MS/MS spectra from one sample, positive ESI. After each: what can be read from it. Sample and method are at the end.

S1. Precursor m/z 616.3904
(57.034,6) C3H5O+
(59.050,100) C3H7O+
(74.097,7)
(89.060,6) C4H9O2+
(117.055,89) C5H9O3+
(117.091,6) C6H13O2+
(175.097,7) C8H15O4+
(217.073,26) C12H11NO3+•
(303.317,6)
Assignment: The ion is C28H58NO13+. Retention 462 s.

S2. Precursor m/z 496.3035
(60.081,8) C3H10N+
(73.029,4) C3H5O2+
(74.097,11) C4H12N+
(85.029,100) C4H5O2+
(237.223,5)
(303.321,7)
(339.252,14)
(398.326,19) C23H44NO4+ (H3PO4 lost)
(496.303,14) C23H47NO8P+ precursor
Assignment: The ion is C23H47NO8P+. Retention 502 s.

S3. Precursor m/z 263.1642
(81.070,8) C6H9+
(105.070,10) C8H9+
(119.086,16) C9H11+
(133.101,15) C10H13+
(135.081,11) C9H11O+
(147.081,22) C10H11O+
(159.117,11) C12H15+
(161.096,25) C11H13O+
(185.133,9) C14H17+ (C2H6O3 lost)
(189.091,14) C12H13O2+ (C4H10O lost)
(203.143,16) C14H19O+ (C2H4O2 lost)
(207.101,20) C12H15O3+ (C4H8 lost)
(245.154,12) C16H21O2+ (H2O lost)
(263.164,100) C16H23O3+ precursor
Assignment: The ion is C16H23O3+. Retention 416 s.

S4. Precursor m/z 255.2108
(57.070,6) C4H9+
(143.086,40) C11H11+
(157.101,13) C12H13+ (C7H14 lost)
(171.117,5) C13H15+ (C6H12 lost)
(185.131,5)
(199.148,100) C15H19+ (C4H8 lost)
(213.126,5)
(255.210,22) C19H27+ precursor
Assignment: The ion is C19H27+. Retention 508 s.
Possible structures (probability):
  CC(C)c1ccc2c(c1)C(O)C1C(C)(C)CCCC21C as [M+H-H2O]+ (0.17)
  4,5,5,8,8-pentamethyl-1,2,3,4,6,7-hexahydroanthracen-1-ol, CC1CCC(O)c2cc3c(cc21)C(C)(C)CCC3(C)C as [M+H-H2O]+ (0.08)
  1,1,4a-trimethyl-7-propan-2-yl-3,4-dihydro-2H-fluorene, CC(C)c1ccc2c(c1)C=C1C(C)(C)CCCC12C as [M+H]+ (0.03)
  other (0.72)

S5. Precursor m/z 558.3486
(59.050,100) C3H7O+
(74.097,14)
(89.060,12) C4H9O2+
(89.923,5)
(103.039,30) C4H7O3+
(103.075,19) C5H11O2+
(117.092,7) C6H13O2+
(131.070,72) C6H11O3+
(131.940,5)
(216.860,5)
(223.901,5)
(497.336,5)
Assignment: C25H52NO12+; most likely C25H48O12 as [M+NH4]+. No structure assigned. Likely class: Carboxylic acids and derivatives. Retention 408 s.
Possible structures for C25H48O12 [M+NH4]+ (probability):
  CCOC(=O)CCOCCOCCOCCOCCOCCOCCOCCOCC(=O)OC(C)(C)C (0.06)
  CCOC(=O)COCCOCCOCCOCCOCCOCCOCCOCCC(=O)OC(C)(C)C (in silico) (0.05)
  other (0.89)

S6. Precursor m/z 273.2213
(69.070,12) C5H9+
(81.070,12) C6H9+
(95.086,13) C7H11+
(97.065,11) C6H9O+
(109.101,11) C8H13+
(121.101,10) C9H13+
(143.085,22) C11H11+
(147.117,13) C11H15+
(173.133,29) C13H17+
(191.143,27) C13H19O+ (C6H10 lost)
(199.148,100) C15H19+ (C4H10O lost)
(203.143,13) C14H19O+ (C5H10 lost)
(255.211,28) C19H27+ (H2O lost)
(273.221,18) C19H29O+ precursor
Assignment: The ion is C19H29O+. Retention 508 s.

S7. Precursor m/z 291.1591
(93.070,12) C7H9+
(95.086,12) C7H11+
(97.065,15) C6H9O+
(107.086,21) C8H11+
(123.044,100) C7H7O2+
(157.101,15) C12H13+
(159.117,14) C12H15+
(185.132,11) C14H17+
(217.158,12)
(219.844,12)
(219.868,25)
(227.143,17) C16H19O+ (CH2O2 + H2O lost)
(245.154,62) C16H21O2+ (CH2O2 lost)
(291.160,35) C17H23O4+ precursor
Assignment: C17H23O4+; most likely C17H22O4 as [M+H]+. No structure assigned. Retention 412 s.
Possible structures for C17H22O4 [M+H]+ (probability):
  CC1(C(=O)O)CCCC2(C)C3CCC(=O)C=C3C(=O)CC12 (0.10)
  other (0.90)

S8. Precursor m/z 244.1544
(84.081,100) C5H10N+
(128.071,13) C6H10NO2+
(144.102,92) C7H14NO2+
Assignment: The ion is C12H22NO4+. Likely class: Piperidines. Retention 403 s.

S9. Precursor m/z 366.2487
(52.075,5)
(57.034,100) C3H5O+
(59.050,32) C3H7O+
(68.089,6)
(74.097,22)
(81.070,9) C6H9+
(99.081,13) C6H11O+
(115.075,11) C6H11O2+
(117.055,9) C5H9O3+
(157.122,18) C9H17O2+
(169.890,6)
(289.183,7)
(303.319,9)
Assignment: The ion is C17H36NO7+. Retention 424 s.

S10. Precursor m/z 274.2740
(57.034,2) C3H5O+
(57.071,12) C4H9+
(60.081,22) C3H10N+
(70.066,2) C4H8N+
(71.086,7) C5H11+
(75.045,3) C3H7O2+
(83.086,1) C6H11+
(85.102,6) C6H13+
(88.076,4) C4H10NO+
(102.092,1) C5H12NO+
(106.087,3) C4H12NO2+
(256.263,3) C16H34NO+ (H2O lost)
(274.274,100) C16H36NO2+ precursor
Assignment: The ion is C16H36NO2+. Retention 433 s.

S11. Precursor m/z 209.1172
(57.071,100) C4H9+
(107.086,5) C8H11+
(109.065,33) C7H9O+
(121.101,4) C9H13+ (C3H4O3 lost)
(149.132,6)
(153.055,64) C8H9O3+ (C4H8 lost)
(191.106,5) C12H15O2+ (H2O lost)
(203.938,7)
(209.116,39) C12H17O3+ precursor
Assignment: C12H17O3+; most likely C12H16O3 as [M+H]+. No structure assigned. Likely class: Benzene and substituted derivatives. Retention 441 s.

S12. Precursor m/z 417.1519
(155.067,8) C6H12NaO3+
(157.101,6) C12H13+
(159.115,5)
(189.016,7) C8H6NaO4+
(223.150,7)
(303.084,28) C14H16NaO6+
(417.151,100) C20H26NaO8+ precursor
Assignment: C20H26NaO8+; most likely C20H26O8 as [M+Na]+. No structure assigned. Retention 469 s.
Possible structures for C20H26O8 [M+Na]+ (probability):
  6-[2-(5-carboxypentoxycarbonyl)benzoyl]oxyhexanoic acid, O=C(O)CCCCCOC(=O)c1ccccc1C(=O)OCCCCCC(=O)O (0.23)
  bis(2-hydroxyhexanoyl) benzene-1,2-dicarboxylate, CCCCC(O)C(=O)OC(=O)c1ccccc1C(=O)OC(=O)C(O)CCCC (0.03)
  CC(C)(C)C(OC(=O)c1ccccc1C(=O)OC(C(=O)O)C(C)(C)C)C(=O)O (0.03)
  other (0.71)

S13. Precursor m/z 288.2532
(57.071,4) C4H9+
(58.066,10) C3H8N+
(59.074,5)
(60.081,11) C3H10N+
(71.073,3)
(71.086,2) C5H11+
(86.097,40) C5H12N+
(100.076,2) C5H10NO+
(130.086,4) C6H12NO2+
(137.060,4)
(203.070,11)
(217.254,6)
(288.253,100) C16H34NO3+ precursor
Assignment: The ion is C16H34NO3+. Retention 468 s.

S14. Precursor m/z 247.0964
(103.039,30) C4H7O3+
(117.070,8) C9H9+
(124.087,10)
(131.085,7) C10H11+
(143.085,9) C11H11+
(145.065,100) C10H9O+
(145.101,9) C11H13+
(157.065,12) C11H9O+ (C3H6O3 lost)
(171.080,20) C12H11O+ (C2H4O3 lost)
(173.095,7)
(173.132,7)
(201.091,8) C13H13O2+ (CH2O2 lost)
(201.163,6)
(229.086,12) C14H13O3+ (H2O lost)
Assignment: C14H15O4+; most likely C14H14O4 as [M+H]+. No structure assigned. Likely class: Naphthalenes. Retention 446 s.
Possible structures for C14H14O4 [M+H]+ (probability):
  2-(2-naphthalen-2-yloxyethoxy)acetic acid, O=C(O)COCCOc1ccc2ccccc2c1 (0.29)
  O=C(CO)OCCOc1ccc2ccccc2c1 (in silico) (0.04)
  other (0.67)

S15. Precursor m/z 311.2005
(93.070,20) C7H9+
(95.086,16) C7H11+
(145.101,61) C11H13+
(157.101,18) C12H13+
(159.117,97) C12H15+
(169.101,17) C13H13+
(171.117,23) C13H15+
(183.116,24)
(195.117,30) C15H15+
(209.133,90) C16H17+
(223.149,58) C17H19+ (C4H8O2 lost)
(265.194,96) C20H25+ (CH2O2 lost)
(296.176,18)
(311.202,100) C21H27O2+ precursor
Assignment: The ion is C21H27O2+. Retention 420 s.

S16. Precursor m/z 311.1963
(84.081,15) C5H10N+
(112.076,12) C6H10NO+
(114.091,5) C6H12NO+
(138.127,16) C9H16N+
(193.134,10) C11H17N2O+
(223.144,59) C12H19N2O2+ (C4H8O2 lost)
(263.176,6) C15H23N2O2+ (CH4O2 lost)
(265.161,6)
(265.191,8) C15H25N2O2+ (CH2O2 lost)
(281.186,31) C15H25N2O3+ (CH2O lost)
(293.121,11)
(293.155,10)
(293.186,37) C16H25N2O3+ (H2O lost)
(311.198,100) C16H27N2O4+ precursor
Assignment: C16H27N2O4+; most likely C16H26N2O4 as [M+H]+. No structure assigned. Retention 447 s.
Possible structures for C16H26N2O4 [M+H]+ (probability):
  CC(C)CC1C(=O)N2CCCC2C2(O)OC(C(C)C)C(=O)N12 (0.32)
  CC(C)(O)C1COC(C2(C3=NC(C(C)(C)O)CO3)CCC2)=N1 (0.04)
  CCCC(C)C1(CC)C(=O)N(CC2CO2)C(=O)N1CC1CO1 (0.03)
  other (0.61)

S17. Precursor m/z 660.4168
(59.050,100) C3H7O+
(73.029,12) C3H5O2+
(103.039,8) C4H7O3+
(117.055,80) C5H9O3+
(117.091,7) C6H13O2+
(131.070,7) C6H11O3+
(303.330,4)
Assignment: C30H62NO14+; most likely C30H58O14 as [M+NH4]+. No structure assigned. Likely class: Carboxylic acids and derivatives. Retention 455 s.
Possible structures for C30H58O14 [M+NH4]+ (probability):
  CCOC(=O)CCOCCOCCOCCOCCOCCOCCOCCOCCOCCOCCC(=O)OC(C)(C)C (0.28)
  CCOC(=O)CCOCCOCCOCCOCCOCCOCCOCCOCCOCCOCCOC1CCCCO1 (0.06)
  CC(C)(C)OC(=O)COCCOCCOCCOCCOCCOCCOCCOCCOCCOCC(=O)OC(C)(C)C (0.05)
  other (0.61)

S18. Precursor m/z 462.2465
(74.097,13) C4H12N+
(152.032,4) C5H7NNaO3+
(170.043,4) C5H9NNaO4+
(176.112,3)
(314.209,4) C18H29NNaO2+
(315.192,3)
(333.204,32) C18H30NaO4+
(338.268,2)
(345.657,2)
(413.286,2)
(444.237,5) C23H35NNaO6+ (H2O lost)
(462.246,100) C23H37NNaO7+ precursor
Assignment: C23H37NNaO7+; most likely C23H37NO7 as [M+Na]+. No structure assigned. Retention 415 s.

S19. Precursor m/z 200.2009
(55.935,4)
(74.097,5) C4H12N+
(75.100,2)
(88.969,3)
(128.951,11)
(135.946,4)
(140.143,4) C9H18N+ (C3H8O lost)
(142.123,26) C8H16NO+ (C4H10 lost)
(146.961,9)
(153.956,3)
(157.146,12)
(158.154,11) C9H20NO+ (C3H6 lost)
(176.972,2)
(200.201,100) C12H26NO+ precursor
Assignment: C12H26NO+; most likely C12H25NO as [M+H]+. No structure assigned. Retention 512 s.

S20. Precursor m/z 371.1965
(91.056,4)
(110.097,31) C7H12N+
(117.070,100) C9H9+
(138.092,7) C8H12NO+
(160.112,33) C11H14N+
(206.118,11) C12H16NO2+
(209.129,89) C11H17N2O2+
(285.010,4)
(297.196,41) C19H25N2O+ (C2H2O3 lost)
(325.188,5)
(353.181,6)
Assignment: The ion is C21H27N2O4+. Likely class: Carboxylic acids and derivatives. Retention 414 s.

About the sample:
Source given for the study: environmental samples
Instrument: Q Exactive HF
Study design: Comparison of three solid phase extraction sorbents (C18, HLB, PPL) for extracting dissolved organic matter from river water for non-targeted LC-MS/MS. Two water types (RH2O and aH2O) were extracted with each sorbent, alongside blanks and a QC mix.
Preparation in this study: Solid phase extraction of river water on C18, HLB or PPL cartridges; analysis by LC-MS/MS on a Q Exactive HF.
Material: river water dissolved organic matter
Extract: PPL solid phase extraction
Data set: Optimization of Solid Phase Extraction for non-targeted LC-MS/MS analysis of river dissolved organic matter
